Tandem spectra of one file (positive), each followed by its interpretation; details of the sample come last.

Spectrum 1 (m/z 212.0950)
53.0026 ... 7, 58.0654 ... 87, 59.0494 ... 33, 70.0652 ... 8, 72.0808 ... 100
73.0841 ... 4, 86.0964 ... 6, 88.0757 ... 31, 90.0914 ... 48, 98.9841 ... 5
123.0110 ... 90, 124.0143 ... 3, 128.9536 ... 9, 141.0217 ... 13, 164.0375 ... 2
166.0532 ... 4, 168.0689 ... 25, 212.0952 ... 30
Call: Composition C7H18NO4S+; not identified further. Likely class: Organic sulfonic acids and derivatives. Retention 100 s.
Structure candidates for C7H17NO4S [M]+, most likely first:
C[N+](C)(CCO)CCCS(=O)(=O)[O-] 0.30
not listed 0.70
Assigned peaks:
53.0026 C3HO+ (loss of C4H17NO3S)
58.0654 C3H8N+ (loss of C4H10O4S)
59.0494 C3H7O+ (loss of C4H11NO3S)
70.0652 C4H8N+ (loss of C3H10O4S)
72.0808 C4H10N+ (loss of C3H8O4S)
86.0964 C5H12N+ (loss of C2H6O4S)
88.0757 C4H10NO+ (loss of C3H8O3S)
90.0914 C4H12NO+ (loss of C3H6O3S)
123.0110 C3H7O3S+ (loss of C4H11NO)
141.0217 C3H9O4S+ (loss of C4H9N)
166.0532 C5H12NO3S+ (loss of C2H6O)
168.0689 C5H14NO3S+ (loss of C2H4O)
212.0952 C7H18NO4S+ precursor

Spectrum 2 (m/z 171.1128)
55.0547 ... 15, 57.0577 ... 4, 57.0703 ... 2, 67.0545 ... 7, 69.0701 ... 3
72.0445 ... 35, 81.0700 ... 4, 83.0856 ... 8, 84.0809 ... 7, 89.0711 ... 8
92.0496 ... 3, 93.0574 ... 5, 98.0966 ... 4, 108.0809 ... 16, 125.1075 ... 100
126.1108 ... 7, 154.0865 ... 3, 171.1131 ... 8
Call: Ion C8H15N2O2+, likely [M+H]+ of C8H14N2O2; structure open. Retention 100 s.
Assigned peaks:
55.0547 C4H7+ (loss of C4H8N2O2)
67.0545 C5H7+ (loss of C3H8N2O2)
72.0445 C3H6NO+ (loss of C5H9NO)
81.0700 C6H9+ (loss of C2H6N2O2)
83.0856 C6H11+ (loss of C2H4N2O2)
84.0809 C5H10N+ (loss of C3H5NO2)
89.0711 C3H9N2O+ (loss of C5H6O)
108.0809 C7H10N+ (loss of CH5NO2)
125.1075 C7H13N2+ (loss of CH2O2)
171.1131 C8H15N2O2+ precursor

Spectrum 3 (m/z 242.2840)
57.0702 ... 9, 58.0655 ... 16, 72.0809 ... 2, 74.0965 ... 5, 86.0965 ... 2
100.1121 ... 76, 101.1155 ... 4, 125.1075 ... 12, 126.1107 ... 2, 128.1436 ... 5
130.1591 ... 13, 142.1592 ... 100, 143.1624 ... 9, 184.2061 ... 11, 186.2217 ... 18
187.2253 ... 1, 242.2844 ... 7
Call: C16H36N, seen as [M]+; assigned to Tetrabutylammonium, CCCC[N+](CCCC)(CCCC)CCCC. Likely class: Organonitrogen compounds. Retention 102 s.
Structure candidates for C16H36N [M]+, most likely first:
Tetrabutylammonium, CCCC[N+](CCCC)(CCCC)CCCC 0.94
not listed 0.06
Assigned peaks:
57.0702 C4H9+ (*CCCC)
58.0655 C3H8N+ (loss of C13H28)
74.0965 C4H12N+ (loss of C12H24)
100.1121 C6H14N+ (loss of C10H22)
128.1436 C8H18N+ (loss of C8H18)
130.1591 C8H20N+ (loss of C8H16)
142.1592 C9H20N+ (loss of C7H16)
184.2061 C12H26N+ (loss of C4H10)
186.2217 C12H28N+ (loss of C4H8)
242.2844 C16H36N+ precursor

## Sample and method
Sample origin: Escherichia coli
Instrument: Exactive (Thermo Scientific)
Study: MetaboLights MTBLS464 - GNPS Untargeted Metabolomics To Ascertain Antibiotic Modes of Action
Tags: Escherichia coli
Accession: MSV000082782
